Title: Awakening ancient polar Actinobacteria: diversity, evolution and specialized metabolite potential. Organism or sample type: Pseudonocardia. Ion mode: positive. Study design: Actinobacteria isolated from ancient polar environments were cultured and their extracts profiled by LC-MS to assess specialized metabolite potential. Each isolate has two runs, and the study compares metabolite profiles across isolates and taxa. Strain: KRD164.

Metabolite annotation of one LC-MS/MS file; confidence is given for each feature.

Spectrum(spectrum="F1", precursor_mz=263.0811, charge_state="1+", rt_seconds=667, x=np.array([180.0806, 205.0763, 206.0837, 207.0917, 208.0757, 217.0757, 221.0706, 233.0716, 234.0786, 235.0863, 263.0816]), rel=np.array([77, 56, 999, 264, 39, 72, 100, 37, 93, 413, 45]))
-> Ion C16H11N2O2+, likely [M+H]+ of C16H10N2O2; structure open.
Peaks:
- 180.0806 = C13H10N+
- 205.0763 = C14H9N2+
- 206.0837 = C14H10N2+•
- 207.0917 = C14H11N2+
- 217.0757 = C15H9N2+
- 221.0706 = C14H9N2O+
- 235.0863 = C15H11N2O+
- 263.0816 = precursor
Chance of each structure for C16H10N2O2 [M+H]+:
- Styelsamine C, O=Cc1cc(O)c2nccc3c2c1Nc1ccccc1-3: 35%
- 3,8-dihydroindolo[7,6-g]indole-1,6-dicarbaldehyde, O=Cc1c[nH]c2c1ccc1c2ccc2c(C=O)c[nH]c21: 7%
- 2,3-bis(furan-2-yl)quinoxaline, c1coc(-c2nc3ccccc3nc2-c2ccco2)c1: 6%
- something else: 52%

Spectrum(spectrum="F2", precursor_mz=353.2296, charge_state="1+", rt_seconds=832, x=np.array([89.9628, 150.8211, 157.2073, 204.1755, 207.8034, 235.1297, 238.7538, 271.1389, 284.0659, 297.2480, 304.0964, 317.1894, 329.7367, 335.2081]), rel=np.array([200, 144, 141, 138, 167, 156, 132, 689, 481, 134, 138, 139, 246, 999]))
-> Unassigned.

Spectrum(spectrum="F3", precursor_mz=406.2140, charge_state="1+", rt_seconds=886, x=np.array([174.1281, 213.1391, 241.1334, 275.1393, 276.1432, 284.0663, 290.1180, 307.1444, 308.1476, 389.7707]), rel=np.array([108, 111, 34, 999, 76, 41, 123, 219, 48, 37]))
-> Ion C24H28N3O3+, likely [M+H]+ of C24H27N3O3; structure open.
Peaks:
- 174.1281 = C12H16N+
- 213.1391 = C14H17N2+
- 275.1393 = C15H19N2O3+
- 290.1180 = C19H16NO2+
- 307.1444 = C19H19N2O2+
Chance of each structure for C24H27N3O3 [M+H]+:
- CC(C)C(NC(=O)C1Cc2c([nH]c3ccccc23)C(Cc2ccccc2)N1)C(=O)O (in silico): 16%
- CC(C)C1NC(C(=O)NC(Cc2ccccc2)C(=O)O)Cc2c1[nH]c1ccccc21 (in silico): 3%
- something else: 81%

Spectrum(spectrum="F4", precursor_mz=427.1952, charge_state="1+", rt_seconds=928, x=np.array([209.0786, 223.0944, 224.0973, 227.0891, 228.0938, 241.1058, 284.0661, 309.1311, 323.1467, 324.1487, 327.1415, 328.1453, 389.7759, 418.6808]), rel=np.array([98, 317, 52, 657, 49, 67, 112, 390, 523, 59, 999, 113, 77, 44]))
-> Ion C19H32NaO9+, likely [M+Na]+ of C19H32O9; structure open.
Peaks:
- 209.0786 = C9H14NaO4+
- 223.0944 = C10H16NaO4+
- 227.0891 = C9H16NaO5+
- 241.1058 = C10H18NaO5+
- 309.1311 = C14H22NaO6+
- 323.1467 = C15H24NaO6+
- 327.1415 = C14H24NaO7+

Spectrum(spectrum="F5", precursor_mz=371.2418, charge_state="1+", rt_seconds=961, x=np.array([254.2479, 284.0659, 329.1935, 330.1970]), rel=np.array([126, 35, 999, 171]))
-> Ion C18H36NaO6+, likely [M+Na]+ of C18H36O6; structure open.
Peaks:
- 329.1935 = C15H30NaO6+
